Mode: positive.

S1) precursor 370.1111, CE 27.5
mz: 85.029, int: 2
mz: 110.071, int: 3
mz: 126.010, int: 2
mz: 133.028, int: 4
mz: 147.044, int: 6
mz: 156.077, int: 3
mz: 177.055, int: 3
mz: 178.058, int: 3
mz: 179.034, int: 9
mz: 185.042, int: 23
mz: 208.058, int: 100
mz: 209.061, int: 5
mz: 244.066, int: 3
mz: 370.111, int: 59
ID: Likely formula C14H21NO9 ([M+Na]+, ion C14H21NNaO9+). (p = 0.92).
Peak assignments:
370.111: precursor
208.058: C8H11NNaO4+
185.042: C6H10NaO5+
179.034: C9H7O4+
147.044: C9H7O2+
133.028: C8H5O2+
Ranked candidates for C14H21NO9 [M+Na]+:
Didemethylsimmondsin, N#CC=C1C(OC2OC(CO)C(O)C(O)C2O)CC(O)C(O)C1O (0.24)
none of these (0.76)

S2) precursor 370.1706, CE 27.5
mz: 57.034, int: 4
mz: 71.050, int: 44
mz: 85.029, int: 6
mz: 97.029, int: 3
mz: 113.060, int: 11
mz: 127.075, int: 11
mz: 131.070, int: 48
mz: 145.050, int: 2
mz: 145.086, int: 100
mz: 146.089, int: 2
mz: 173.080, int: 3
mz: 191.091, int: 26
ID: Likely formula C14H24O10 ([M+NH4]+, ion C14H28NO10+). Likely class: Fatty Acyls. (p = 0.99).
Peak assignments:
191.091: C8H15O5+
145.086: C7H13O3+
131.070: C6H11O3+
127.075: C7H11O2+
113.060: C6H9O2+
85.029: C4H5O2+
71.050: C4H7O+

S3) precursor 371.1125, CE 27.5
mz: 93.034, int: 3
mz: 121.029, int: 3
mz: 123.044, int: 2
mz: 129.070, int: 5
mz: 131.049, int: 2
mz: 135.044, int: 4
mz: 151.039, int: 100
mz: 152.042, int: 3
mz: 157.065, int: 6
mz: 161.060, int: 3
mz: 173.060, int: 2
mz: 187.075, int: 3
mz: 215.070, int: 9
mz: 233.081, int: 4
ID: Likely formula C20H18O7 ([M+H]+, ion C20H19O7+). (p = 0.97).
Peak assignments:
215.070: C13H11O3+
157.065: C11H9O+
151.039: C8H7O3+
135.044: C8H7O2+
129.070: C10H9+

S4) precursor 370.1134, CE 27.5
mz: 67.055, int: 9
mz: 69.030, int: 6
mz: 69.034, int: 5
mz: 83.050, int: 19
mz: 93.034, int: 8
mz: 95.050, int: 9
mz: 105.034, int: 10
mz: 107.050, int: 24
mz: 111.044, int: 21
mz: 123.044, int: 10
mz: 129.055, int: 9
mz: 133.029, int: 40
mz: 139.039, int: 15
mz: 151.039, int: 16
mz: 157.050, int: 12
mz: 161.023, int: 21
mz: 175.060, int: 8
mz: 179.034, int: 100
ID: The ion is C16H20NO9+. (p = 1.00).
Peak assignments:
179.034: C9H7O4+
175.060: C7H11O5+
161.023: C9H5O3+
157.050: C7H9O4+
151.039: C8H7O3+
139.039: C7H7O3+
133.029: C8H5O2+
129.055: C6H9O3+
123.044: C7H7O2+
111.044: C6H7O2+
107.050: C7H7O+
105.034: C7H5O+
95.050: C6H7O+
93.034: C6H5O+
83.050: C5H7O+
69.034: C4H5O+
67.055: C5H7+

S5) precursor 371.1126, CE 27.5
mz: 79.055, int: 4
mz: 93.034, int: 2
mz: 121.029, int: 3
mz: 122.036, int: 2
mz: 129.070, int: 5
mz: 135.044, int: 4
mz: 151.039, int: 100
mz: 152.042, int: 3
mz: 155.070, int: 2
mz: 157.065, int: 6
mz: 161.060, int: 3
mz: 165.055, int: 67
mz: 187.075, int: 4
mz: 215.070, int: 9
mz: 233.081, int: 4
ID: Likely formula C20H18O7 ([M+H]+, ion C20H19O7+). (p = 0.97).
Peak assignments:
215.070: C13H11O3+
165.055: C9H9O3+
157.065: C11H9O+
151.039: C8H7O3+
135.044: C8H7O2+
129.070: C10H9+

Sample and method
Study organism: Schisandra chinensis
Mass spectrometer: Q Exactive
Data set: Reference metabolome of Schisandra chinensis, several tissues, redundant spectra removed
